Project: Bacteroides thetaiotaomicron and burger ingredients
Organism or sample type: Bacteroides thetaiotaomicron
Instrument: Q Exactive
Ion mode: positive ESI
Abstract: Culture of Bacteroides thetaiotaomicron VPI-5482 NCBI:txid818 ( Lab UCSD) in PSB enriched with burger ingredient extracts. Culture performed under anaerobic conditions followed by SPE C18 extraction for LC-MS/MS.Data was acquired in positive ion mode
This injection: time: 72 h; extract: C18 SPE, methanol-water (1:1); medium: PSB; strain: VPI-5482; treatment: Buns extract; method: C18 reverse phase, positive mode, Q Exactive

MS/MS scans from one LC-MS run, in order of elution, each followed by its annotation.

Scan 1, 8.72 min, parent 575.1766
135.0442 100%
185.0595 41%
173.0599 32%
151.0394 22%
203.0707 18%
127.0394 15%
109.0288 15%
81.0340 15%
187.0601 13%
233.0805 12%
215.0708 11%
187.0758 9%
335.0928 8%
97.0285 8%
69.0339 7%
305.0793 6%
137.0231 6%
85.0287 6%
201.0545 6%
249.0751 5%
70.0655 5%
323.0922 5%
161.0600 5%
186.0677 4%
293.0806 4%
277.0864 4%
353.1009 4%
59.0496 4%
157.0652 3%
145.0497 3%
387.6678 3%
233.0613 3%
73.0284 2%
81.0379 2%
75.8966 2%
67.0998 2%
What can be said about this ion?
Ion formula C28H31O13+; adduct and structure open.
Peak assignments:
  69.0339: C4H5O+
  81.0340: C5H5O+
  85.0287: C4H5O2+
  97.0285: C5H5O2+
  109.0288: C6H5O2+
  127.0394: C6H7O3+
  135.0442: C8H7O2+
  137.0231: C7H5O3+
  151.0394: C8H7O3+
  161.0600: C10H9O2+
  173.0599: C11H9O2+
  185.0595: C12H9O2+
  187.0601: C8H11O5+
  187.0758: C12H11O2+
  201.0545: C12H9O3+
  203.0707: C12H11O3+
  215.0708: C13H11O3+
  233.0805: C13H13O4+
  249.0751: C13H13O5+
  323.0922: C19H15O5+
  335.0928: C20H15O5+

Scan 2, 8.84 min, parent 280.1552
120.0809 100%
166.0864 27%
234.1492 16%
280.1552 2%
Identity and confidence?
Ion formula C15H22NO4+; adduct and structure open.
Peak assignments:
  120.0809: C8H10N+ (C7H12O4 lost)
  166.0864: C9H12NO2+ (C6H10O2 lost)
  234.1492: C14H20NO2+ (CH2O2 lost)
  280.1552: C15H22NO4+ (precursor)

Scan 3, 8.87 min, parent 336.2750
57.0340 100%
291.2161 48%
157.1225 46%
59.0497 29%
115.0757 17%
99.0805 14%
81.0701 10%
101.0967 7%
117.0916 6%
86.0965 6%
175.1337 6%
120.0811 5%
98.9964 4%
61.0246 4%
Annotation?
Ion formula C17H38NO5+; adduct and structure open.
Peak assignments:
  57.0340: C3H5O+
  59.0497: C3H7O+
  81.0701: C6H9+
  99.0805: C6H11O+
  101.0967: C6H13O+
  115.0757: C6H11O2+
  117.0916: C6H13O2+
  157.1225: C9H17O2+ (C8H21NO3 lost)
  175.1337: C9H19O3+ (C8H19NO2 lost)
  291.2161: C15H31O5+ (C2H7N lost)

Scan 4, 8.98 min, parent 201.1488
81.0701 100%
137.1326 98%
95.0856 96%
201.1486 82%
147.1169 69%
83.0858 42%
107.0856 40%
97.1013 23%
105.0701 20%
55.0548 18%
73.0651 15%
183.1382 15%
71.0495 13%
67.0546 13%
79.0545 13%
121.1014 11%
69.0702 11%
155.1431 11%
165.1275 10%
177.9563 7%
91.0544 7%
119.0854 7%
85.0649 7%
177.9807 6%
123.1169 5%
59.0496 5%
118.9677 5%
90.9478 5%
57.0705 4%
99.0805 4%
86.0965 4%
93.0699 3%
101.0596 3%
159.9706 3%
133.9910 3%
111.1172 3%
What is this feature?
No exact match. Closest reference: Brassylic acid, O=C(O)CCCCCCCCCCCC(=O)O ([M+H-H2O]+ 227.1642), shifted by -26.0157 (-C2H2). Ion formula C11H21O3+. The scaffold is a hypothesis.
Peak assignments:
  55.0548: C4H7+ (C7H14O3 lost)
  57.0705: C4H9+ (C7H12O3 lost)
  59.0496: C3H7O+ (C8H14O2 lost)
  67.0546: C5H7+ (C6H14O3 lost)
  69.0702: C5H9+ (C6H12O3 lost)
  71.0495: C4H7O+ (C7H14O2 lost)
  73.0651: C4H9O+ (C7H12O2 lost)
  79.0545: C6H7+ (C5H14O3 lost)
  81.0701: C6H9+ (C5H12O3 lost)
  83.0858: C6H11+ (C5H10O3 lost)
  85.0649: C5H9O+ (C6H12O2 lost)
  91.0544: C7H7+ (C4H14O3 lost)
  93.0699: C7H9+ (C4H12O3 lost)
  95.0856: C7H11+ (C4H10O3 lost)
  97.1013: C7H13+ (C4H8O3 lost)
  99.0805: C6H11O+ (C5H10O2 lost)
  101.0596: C5H9O2+ (C6H12O lost)
  105.0701: C8H9+ (C3H12O3 lost)
  107.0856: C8H11+ (C3H10O3 lost)
  111.1172: C8H15+ (C3H6O3 lost)
  119.0854: C9H11+ (C2H10O3 lost)
  121.1014: C9H13+ (C2H8O3 lost)
  123.1169: C9H15+ (C2H6O3 lost)
  137.1326: C10H17+ (CH2O2 + H2O lost)
  147.1169: C11H15+ (3 H2O lost)
  155.1431: C10H19O+ (CH2O2 lost)
  165.1275: C11H17O+ (2 H2O lost)
  183.1382: C11H19O2+ (H2O lost)
  201.1486: C11H21O3+ (precursor)

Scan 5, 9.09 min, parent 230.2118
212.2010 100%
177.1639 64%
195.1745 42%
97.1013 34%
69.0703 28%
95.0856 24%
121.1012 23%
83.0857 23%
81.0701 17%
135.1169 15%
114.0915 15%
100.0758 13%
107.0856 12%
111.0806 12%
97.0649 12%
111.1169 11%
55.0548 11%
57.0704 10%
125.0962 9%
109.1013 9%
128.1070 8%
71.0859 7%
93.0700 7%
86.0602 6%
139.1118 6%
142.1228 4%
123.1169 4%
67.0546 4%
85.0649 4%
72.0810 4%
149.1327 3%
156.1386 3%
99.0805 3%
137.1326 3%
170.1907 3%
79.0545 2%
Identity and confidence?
Ion C13H28NO2+, likely [M+H]+ of C13H27NO2; structure open. Likely class: Fatty Acyls.
Peak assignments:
  55.0548: C4H7+ (C9H21NO2 lost)
  57.0704: C4H9+ (C9H19NO2 lost)
  67.0546: C5H7+ (C8H21NO2 lost)
  69.0703: C5H9+ (C8H19NO2 lost)
  71.0859: C5H11+ (C8H17NO2 lost)
  81.0701: C6H9+ (C7H19NO2 lost)
  83.0857: C6H11+ (C7H17NO2 lost)
  86.0602: C4H8NO+ (C9H20O lost)
  93.0700: C7H9+ (C6H19NO2 lost)
  95.0856: C7H11+ (C6H17NO2 lost)
  97.0649: C6H9O+ (C7H19NO lost)
  97.1013: C7H13+ (C6H15NO2 lost)
  100.0758: C5H10NO+ (C8H18O lost)
  107.0856: C8H11+ (C5H17NO2 lost)
  109.1013: C8H13+ (C5H15NO2 lost)
  111.0806: C7H11O+ (C6H17NO lost)
  111.1169: C8H15+ (C5H13NO2 lost)
  114.0915: C6H12NO+ (C7H16O lost)
  121.1012: C9H13+ (C4H15NO2 lost)
  123.1169: C9H15+ (C4H13NO2 lost)
  125.0962: C8H13O+ (C5H15NO lost)
  128.1070: C7H14NO+ (C6H14O lost)
  135.1169: C10H15+ (C3H13NO2 lost)
  142.1228: C8H16NO+ (C5H12O lost)
  177.1639: C13H21+ (2 H2O + NH3 lost)
  195.1745: C13H23O+ (H2O + NH3 lost)
  212.2010: C13H26NO+ (H2O lost)
Possible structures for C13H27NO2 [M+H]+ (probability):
  NC(=O)CCCCCCCCCCCCO (in silico): 7%
  13-amino-tridecanoic acid, NCCCCCCCCCCCCC(=O)O: 5%
  12-aminotridecanoic acid, CC(N)CCCCCCCCCCC(=O)O: 5%
  not listed: 83%

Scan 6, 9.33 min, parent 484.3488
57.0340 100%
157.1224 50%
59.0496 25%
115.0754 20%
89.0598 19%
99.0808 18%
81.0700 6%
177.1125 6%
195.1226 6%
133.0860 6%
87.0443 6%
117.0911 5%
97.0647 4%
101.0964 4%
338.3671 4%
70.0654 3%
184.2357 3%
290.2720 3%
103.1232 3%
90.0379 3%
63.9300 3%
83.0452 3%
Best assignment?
Ion C23H50NO9+, likely [M+NH4]+ of C23H46O9; structure open.
Peak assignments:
  57.0340: C3H5O+
  59.0496: C3H7O+
  81.0700: C6H9+
  87.0443: C4H7O2+
  89.0598: C4H9O2+
  97.0647: C6H9O+
  99.0808: C6H11O+
  101.0964: C6H13O+
  115.0754: C6H11O2+
  117.0911: C6H13O2+
  133.0860: C6H13O3+
  157.1224: C9H17O2+
  177.1125: C8H17O4+
  195.1226: C8H19O5+
Possible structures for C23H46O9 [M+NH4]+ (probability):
  C=CCOCC(C)OCC(C)OCC(C)OCC(C)OCCOCCOCCOCCO (in silico): 15%
  not listed: 85%

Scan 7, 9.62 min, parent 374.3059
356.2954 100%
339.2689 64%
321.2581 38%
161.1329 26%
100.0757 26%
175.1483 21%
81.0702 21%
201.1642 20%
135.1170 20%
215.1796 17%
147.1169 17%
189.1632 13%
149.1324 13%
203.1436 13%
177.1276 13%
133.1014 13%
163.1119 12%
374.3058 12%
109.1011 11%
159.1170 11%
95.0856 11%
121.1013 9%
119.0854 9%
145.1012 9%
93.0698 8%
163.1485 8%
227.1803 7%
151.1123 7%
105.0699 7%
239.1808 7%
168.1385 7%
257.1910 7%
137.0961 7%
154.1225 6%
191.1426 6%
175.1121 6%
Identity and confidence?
Level 3: related to the [M+H-H2O]+ ion of Hyodeoxycholic acid, CC(CCC(=O)O)C1CCC2C3CC(O)C4CC(O)CCC4(C)C3CCC12C, with +HN -O (-0.9840 Da). That gives C24H40NO2+. Treat the relationship as a lead only.
Peak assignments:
  81.0702: C6H9+
  93.0698: C7H9+
  95.0856: C7H11+
  109.1011: C8H13+
  119.0854: C9H11+
  121.1013: C9H13+
  133.1014: C10H13+
  135.1170: C10H15+
  145.1012: C11H13+
  147.1169: C11H15+
  149.1324: C11H17+
  159.1170: C12H15+
  161.1329: C12H17+
  163.1485: C12H19+
  175.1483: C13H19+ (C11H21NO2 lost)
  177.1276: C12H17O+ (C12H23NO lost)
  189.1632: C14H21+ (C10H19NO2 lost)
  201.1642: C15H21+ (C9H19NO2 lost)
  203.1436: C14H19O+ (C10H21NO lost)
  215.1796: C16H23+ (C8H17NO2 lost)
  321.2581: C24H33+ (2 H2O + NH3 lost)
  339.2689: C24H35O+ (H2O + NH3 lost)
  356.2954: C24H38NO+ (H2O lost)
  374.3058: C24H40NO2+ (precursor)

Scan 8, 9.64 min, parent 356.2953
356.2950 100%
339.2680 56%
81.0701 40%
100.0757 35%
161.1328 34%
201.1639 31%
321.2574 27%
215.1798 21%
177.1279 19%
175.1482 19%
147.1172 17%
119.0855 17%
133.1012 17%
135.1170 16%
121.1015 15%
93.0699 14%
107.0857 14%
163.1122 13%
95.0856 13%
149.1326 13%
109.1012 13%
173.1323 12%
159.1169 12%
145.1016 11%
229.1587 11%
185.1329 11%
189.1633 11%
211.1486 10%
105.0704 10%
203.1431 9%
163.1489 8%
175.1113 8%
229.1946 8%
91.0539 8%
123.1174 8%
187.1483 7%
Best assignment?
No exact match. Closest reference: Glycoursodeoxycholic acid, CC(CCC(=O)NCC(=O)O)C1CCC2C3C(O)CC4CC(O)CCC4(C)C3CCC12C ([M+H-2H2O]+ 414.3003), shifted by -58.0055 (-C2H2O2). Ion formula C24H38NO+. Treat the relationship as a lead only. Possibly an in-source product of 7.
Peak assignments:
  81.0701: C6H9+
  93.0699: C7H9+
  95.0856: C7H11+
  100.0757: C5H10NO+
  105.0704: C8H9+
  107.0857: C8H11+
  109.1012: C8H13+
  119.0855: C9H11+
  121.1015: C9H13+
  133.1012: C10H13+
  135.1170: C10H15+
  145.1016: C11H13+
  147.1172: C11H15+
  149.1326: C11H17+
  159.1169: C12H15+ (C12H23NO lost)
  161.1328: C12H17+ (C12H21NO lost)
  163.1122: C11H15O+ (C13H23N lost)
  163.1489: C12H19+ (C12H19NO lost)
  173.1323: C13H17+ (C11H21NO lost)
  175.1482: C13H19+ (C11H19NO lost)
  177.1279: C12H17O+ (C12H21N lost)
  185.1329: C14H17+ (C10H21NO lost)
  187.1483: C14H19+ (C10H19NO lost)
  189.1633: C14H21+ (C10H17NO lost)
  201.1639: C15H21+ (C9H17NO lost)
  203.1431: C14H19O+ (C10H19N lost)
  211.1486: C16H19+ (C8H19NO lost)
  215.1798: C16H23+ (C8H15NO lost)
  229.1587: C16H21O+ (C8H17N lost)
  229.1946: C17H25+ (C7H13NO lost)
  321.2574: C24H33+ (H2O + NH3 lost)
  339.2680: C24H35O+ (NH3 lost)
  356.2950: C24H38NO+ (precursor)

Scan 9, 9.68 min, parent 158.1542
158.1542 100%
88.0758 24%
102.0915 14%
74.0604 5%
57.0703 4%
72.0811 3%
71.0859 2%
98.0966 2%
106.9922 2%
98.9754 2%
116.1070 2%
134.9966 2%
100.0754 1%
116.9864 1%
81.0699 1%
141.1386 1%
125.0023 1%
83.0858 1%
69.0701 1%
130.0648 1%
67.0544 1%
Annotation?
Ion formula C9H20NO+; adduct and structure open.
Peak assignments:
  57.0703: C4H9+ (C5H11NO lost)
  71.0859: C5H11+ (C4H9NO lost)
  72.0811: C4H10N+ (C5H10O lost)
  74.0604: C3H8NO+ (C6H12 lost)
  81.0699: C6H9+ (C3H11NO lost)
  88.0758: C4H10NO+ (C5H10 lost)
  98.0966: C6H12N+ (C3H8O lost)
  100.0754: C5H10NO+ (C4H10 lost)
  102.0915: C5H12NO+ (C4H8 lost)
  116.1070: C6H14NO+ (C3H6 lost)
  158.1542: C9H20NO+ (precursor)

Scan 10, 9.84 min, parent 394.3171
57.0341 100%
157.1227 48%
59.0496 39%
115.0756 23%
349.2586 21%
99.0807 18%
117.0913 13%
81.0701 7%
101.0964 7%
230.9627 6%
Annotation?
Ion C20H44NO6+, likely [M+NH4]+ of C20H40O6; structure open. Likely class: Organooxygen compounds.
Peak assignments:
  57.0341: C3H5O+
  59.0496: C3H7O+
  81.0701: C6H9+
  99.0807: C6H11O+
  101.0964: C6H13O+
  115.0756: C6H11O2+
  117.0913: C6H13O2+
  157.1227: C9H17O2+
  349.2586: C18H37O6+ (C2H7N lost)
Possible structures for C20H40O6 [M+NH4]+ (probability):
  C=CCOCC(C)OCC(C)OCC(C)OCC(C)OCC(C)OCC (in silico): 8%
  C=CCOC(C)COC(C)COC(C)COC(C)COC(C)COCC (in silico): 4%
  not listed: 88%

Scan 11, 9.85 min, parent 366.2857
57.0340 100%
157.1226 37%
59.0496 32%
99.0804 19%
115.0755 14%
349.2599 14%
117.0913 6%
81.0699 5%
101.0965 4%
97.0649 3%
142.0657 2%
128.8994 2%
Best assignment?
Ion C18H40NO6+, likely [M+NH4]+ of C18H36O6; structure open.
Peak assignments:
  57.0340: C3H5O+
  59.0496: C3H7O+
  81.0699: C6H9+
  99.0804: C6H11O+
  101.0965: C6H13O+
  115.0755: C6H11O2+
  117.0913: C6H13O2+
  157.1226: C9H17O2+
  349.2599: C18H37O6+ (NH3 lost)
Possible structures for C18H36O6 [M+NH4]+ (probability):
  C=CCOCC(C)OCC(C)OCC(C)OCC(C)OCC(C)O: 38%
  C=CCOC(C)COC(C)COC(C)COC(C)COC(C)CO: 17%
  CC1COC(C)COC(C)COC(C)COC(C)COC(C)CO1: 16%
  not listed: 29%

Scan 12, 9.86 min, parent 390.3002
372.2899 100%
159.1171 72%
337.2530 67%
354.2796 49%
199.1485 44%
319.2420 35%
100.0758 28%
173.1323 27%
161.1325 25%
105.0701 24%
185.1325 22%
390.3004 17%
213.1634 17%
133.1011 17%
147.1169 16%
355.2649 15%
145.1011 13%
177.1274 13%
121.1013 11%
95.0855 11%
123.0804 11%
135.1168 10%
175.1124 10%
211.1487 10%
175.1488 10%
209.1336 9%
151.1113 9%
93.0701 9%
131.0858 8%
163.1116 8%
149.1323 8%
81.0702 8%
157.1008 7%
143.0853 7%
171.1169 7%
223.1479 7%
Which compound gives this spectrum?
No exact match. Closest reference: 3a,7k-chenodeoxy-cholic-acid, CC(CCC(=O)O)C1CCC2C3C(=O)CC4CC(O)CCC4(C)C3CCC12C ([M+H]+ 391.2843), shifted by -0.9840 (+HN -O). Likely C24H39NO3, observed as [M+H]+. The link is tentative.
Peak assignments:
  81.0702: C6H9+
  93.0701: C7H9+
  95.0855: C7H11+
  105.0701: C8H9+
  121.1013: C9H13+
  123.0804: C8H11O+
  131.0858: C10H11+
  133.1011: C10H13+
  135.1168: C10H15+
  143.0853: C11H11+
  145.1011: C11H13+
  147.1169: C11H15+
  149.1323: C11H17+
  151.1113: C10H15O+
  157.1008: C12H13+
  159.1171: C12H15+
  161.1325: C12H17+
  171.1169: C13H15+
  173.1323: C13H17+
  175.1488: C13H19+
  185.1325: C14H17+
  199.1485: C15H19+ (C9H21NO3 lost)
  209.1336: C16H17+ (C8H23NO3 lost)
  211.1487: C16H19+ (C8H21NO3 lost)
  213.1634: C16H21+ (C8H19NO3 lost)
  319.2420: C24H31+ (H9NO3 lost)
  337.2530: C24H33O+ (2 H2O + NH3 lost)
  354.2796: C24H36NO+ (2 H2O lost)
  355.2649: C24H35O2+ (H2O + NH3 lost)
  372.2899: C24H38NO2+ (H2O lost)
  390.3004: C24H40NO3+ (precursor)

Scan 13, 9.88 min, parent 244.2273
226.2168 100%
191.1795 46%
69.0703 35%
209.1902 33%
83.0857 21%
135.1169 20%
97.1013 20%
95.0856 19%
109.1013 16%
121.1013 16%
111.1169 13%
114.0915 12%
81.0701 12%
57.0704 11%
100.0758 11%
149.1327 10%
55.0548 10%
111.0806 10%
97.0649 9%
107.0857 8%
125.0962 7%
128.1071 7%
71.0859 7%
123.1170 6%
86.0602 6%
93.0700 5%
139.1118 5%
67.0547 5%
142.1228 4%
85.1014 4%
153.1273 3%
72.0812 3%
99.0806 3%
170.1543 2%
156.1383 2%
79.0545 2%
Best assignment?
Ion formula C14H30NO2+; adduct and structure open.
Peak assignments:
  55.0548: C4H7+ (C10H23NO2 lost)
  57.0704: C4H9+ (C10H21NO2 lost)
  67.0547: C5H7+ (C9H23NO2 lost)
  69.0703: C5H9+ (C9H21NO2 lost)
  71.0859: C5H11+ (C9H19NO2 lost)
  81.0701: C6H9+ (C8H21NO2 lost)
  83.0857: C6H11+ (C8H19NO2 lost)
  86.0602: C4H8NO+ (C10H22O lost)
  93.0700: C7H9+ (C7H21NO2 lost)
  95.0856: C7H11+ (C7H19NO2 lost)
  97.0649: C6H9O+ (C8H21NO lost)
  97.1013: C7H13+ (C7H17NO2 lost)
  100.0758: C5H10NO+ (C9H20O lost)
  107.0857: C8H11+ (C6H19NO2 lost)
  109.1013: C8H13+ (C6H17NO2 lost)
  111.0806: C7H11O+ (C7H19NO lost)
  111.1169: C8H15+ (C6H15NO2 lost)
  114.0915: C6H12NO+ (C8H18O lost)
  121.1013: C9H13+ (C5H17NO2 lost)
  123.1170: C9H15+ (C5H15NO2 lost)
  125.0962: C8H13O+ (C6H17NO lost)
  128.1071: C7H14NO+ (C7H16O lost)
  142.1228: C8H16NO+ (C6H14O lost)
  149.1327: C11H17+ (C3H13NO2 lost)
  191.1795: C14H23+ (2 H2O + NH3 lost)
  209.1902: C14H25O+ (H2O + NH3 lost)
  226.2168: C14H28NO+ (H2O lost)

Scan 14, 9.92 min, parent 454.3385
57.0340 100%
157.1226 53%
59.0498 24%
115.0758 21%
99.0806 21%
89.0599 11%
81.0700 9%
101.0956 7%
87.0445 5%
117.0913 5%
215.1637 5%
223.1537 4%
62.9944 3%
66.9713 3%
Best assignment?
Ion C22H48NO8+, likely [M+NH4]+ of C22H44O8; structure open.
Peak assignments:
  57.0340: C3H5O+
  59.0498: C3H7O+
  81.0700: C6H9+
  87.0445: C4H7O2+
  89.0599: C4H9O2+
  99.0806: C6H11O+
  101.0956: C6H13O+
  115.0758: C6H11O2+
  117.0913: C6H13O2+
  157.1226: C9H17O2+
  215.1637: C12H23O3+

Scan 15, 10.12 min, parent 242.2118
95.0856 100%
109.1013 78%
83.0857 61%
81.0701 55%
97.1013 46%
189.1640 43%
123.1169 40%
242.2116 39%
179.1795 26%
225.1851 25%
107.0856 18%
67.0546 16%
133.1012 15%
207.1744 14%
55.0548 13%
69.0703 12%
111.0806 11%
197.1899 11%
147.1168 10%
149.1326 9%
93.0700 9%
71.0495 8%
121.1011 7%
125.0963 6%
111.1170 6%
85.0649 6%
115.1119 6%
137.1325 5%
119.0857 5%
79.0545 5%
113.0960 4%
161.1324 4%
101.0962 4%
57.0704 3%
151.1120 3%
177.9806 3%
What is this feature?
Ion formula C14H28NO2+; adduct and structure open.
Peak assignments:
  55.0548: C4H7+ (C10H21NO2 lost)
  67.0546: C5H7+ (C9H21NO2 lost)
  69.0703: C5H9+ (C9H19NO2 lost)
  71.0495: C4H7O+ (C10H21NO lost)
  79.0545: C6H7+ (C8H21NO2 lost)
  81.0701: C6H9+ (C8H19NO2 lost)
  83.0857: C6H11+ (C8H17NO2 lost)
  85.0649: C5H9O+ (C9H19NO lost)
  93.0700: C7H9+ (C7H19NO2 lost)
  95.0856: C7H11+ (C7H17NO2 lost)
  97.1013: C7H13+ (C7H15NO2 lost)
  107.0856: C8H11+ (C6H17NO2 lost)
  109.1013: C8H13+ (C6H15NO2 lost)
  111.0806: C7H11O+ (C7H17NO lost)
  111.1170: C8H15+ (C6H13NO2 lost)
  113.0960: C7H13O+ (C7H15NO lost)
  115.1119: C7H15O+ (C7H13NO lost)
  119.0857: C9H11+ (C5H17NO2 lost)
  121.1011: C9H13+ (C5H15NO2 lost)
  123.1169: C9H15+ (C5H13NO2 lost)
  125.0963: C8H13O+ (C6H15NO lost)
  133.1012: C10H13+ (C4H15NO2 lost)
  137.1325: C10H17+ (C4H11NO2 lost)
  147.1168: C11H15+ (C3H13NO2 lost)
  149.1326: C11H17+ (C3H11NO2 lost)
  161.1324: C12H17+ (C2H11NO2 lost)
  179.1795: C13H23+ (CH5NO2 lost)
  189.1640: C14H21+ (2 H2O + NH3 lost)
  197.1899: C13H25O+ (CH3NO lost)
  207.1744: C14H23O+ (H2O + NH3 lost)
  225.1851: C14H25O2+ (NH3 lost)
  242.2116: C14H28NO2+ (precursor)

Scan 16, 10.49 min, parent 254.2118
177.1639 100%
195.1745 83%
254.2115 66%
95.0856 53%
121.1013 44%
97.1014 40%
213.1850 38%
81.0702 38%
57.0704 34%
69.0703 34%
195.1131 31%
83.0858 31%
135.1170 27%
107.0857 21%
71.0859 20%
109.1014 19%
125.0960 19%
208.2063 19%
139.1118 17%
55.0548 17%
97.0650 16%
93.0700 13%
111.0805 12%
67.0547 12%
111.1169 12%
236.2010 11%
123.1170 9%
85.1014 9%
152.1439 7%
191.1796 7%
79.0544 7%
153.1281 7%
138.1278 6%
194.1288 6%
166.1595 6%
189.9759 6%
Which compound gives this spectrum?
Ion formula C15H28NO2+; adduct and structure open.
Peak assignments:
  55.0548: C4H7+ (C11H21NO2 lost)
  57.0704: C4H9+ (C11H19NO2 lost)
  67.0547: C5H7+ (C10H21NO2 lost)
  69.0703: C5H9+ (C10H19NO2 lost)
  71.0859: C5H11+ (C10H17NO2 lost)
  79.0544: C6H7+ (C9H21NO2 lost)
  81.0702: C6H9+ (C9H19NO2 lost)
  83.0858: C6H11+ (C9H17NO2 lost)
  85.1014: C6H13+ (C9H15NO2 lost)
  93.0700: C7H9+ (C8H19NO2 lost)
  95.0856: C7H11+ (C8H17NO2 lost)
  97.0650: C6H9O+ (C9H19NO lost)
  97.1014: C7H13+ (C8H15NO2 lost)
  107.0857: C8H11+ (C7H17NO2 lost)
  109.1014: C8H13+ (C7H15NO2 lost)
  111.0805: C7H11O+ (C8H17NO lost)
  111.1169: C8H15+ (C7H13NO2 lost)
  121.1013: C9H13+ (C6H15NO2 lost)
  123.1170: C9H15+ (C6H13NO2 lost)
  125.0960: C8H13O+ (C7H15NO lost)
  135.1170: C10H15+ (C5H13NO2 lost)
  138.1278: C9H16N+ (C6H12O2 lost)
  139.1118: C9H15O+ (C6H13NO lost)
  152.1439: C10H18N+ (C5H10O2 lost)
  153.1281: C10H17O+ (C5H11NO lost)
  166.1595: C11H20N+ (C4H8O2 lost)
  177.1639: C13H21+ (C2H7NO2 lost)
  191.1796: C14H23+ (CH5NO2 lost)
  195.1745: C13H23O+ (C2H5NO lost)
  208.2063: C14H26N+ (CH2O2 lost)
  213.1850: C13H25O2+ (C2H3N lost)
  236.2010: C15H26NO+ (H2O lost)
  254.2115: C15H28NO2+ (precursor)

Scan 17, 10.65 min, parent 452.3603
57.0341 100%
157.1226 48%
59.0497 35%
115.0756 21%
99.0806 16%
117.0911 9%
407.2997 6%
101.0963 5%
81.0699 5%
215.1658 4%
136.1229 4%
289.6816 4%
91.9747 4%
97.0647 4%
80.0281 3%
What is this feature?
Ion C23H50NO7+, likely [M+NH4]+ of C23H46O7; structure open. Likely class: Organooxygen compounds.
Peak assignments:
  57.0341: C3H5O+
  59.0497: C3H7O+
  81.0699: C6H9+
  99.0806: C6H11O+
  101.0963: C6H13O+
  115.0756: C6H11O2+
  117.0911: C6H13O2+
  157.1226: C9H17O2+
  407.2997: C21H43O7+ (C2H7N lost)

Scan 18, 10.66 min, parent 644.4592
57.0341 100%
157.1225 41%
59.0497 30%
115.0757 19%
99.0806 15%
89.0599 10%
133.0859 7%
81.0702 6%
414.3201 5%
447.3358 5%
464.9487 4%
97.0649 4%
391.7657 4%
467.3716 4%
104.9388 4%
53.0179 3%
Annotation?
Ion C31H66NO12+, likely [M+NH4]+ of C31H62O12; structure open.
Peak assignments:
  57.0341: C3H5O+
  59.0497: C3H7O+
  81.0702: C6H9+
  89.0599: C4H9O2+
  97.0649: C6H9O+
  99.0806: C6H11O+
  115.0757: C6H11O2+
  133.0859: C6H13O3+
  157.1225: C9H17O2+
  467.3716: C28H51O5+ (C3H15NO7 lost)
Possible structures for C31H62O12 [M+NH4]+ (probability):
  C=CCOCC(C)OCC(C)OCC(C)OCC(C)OCC(C)OCC(C)OCCOCCOCCOCCOCCO (in silico): 10%
  not listed: 90%
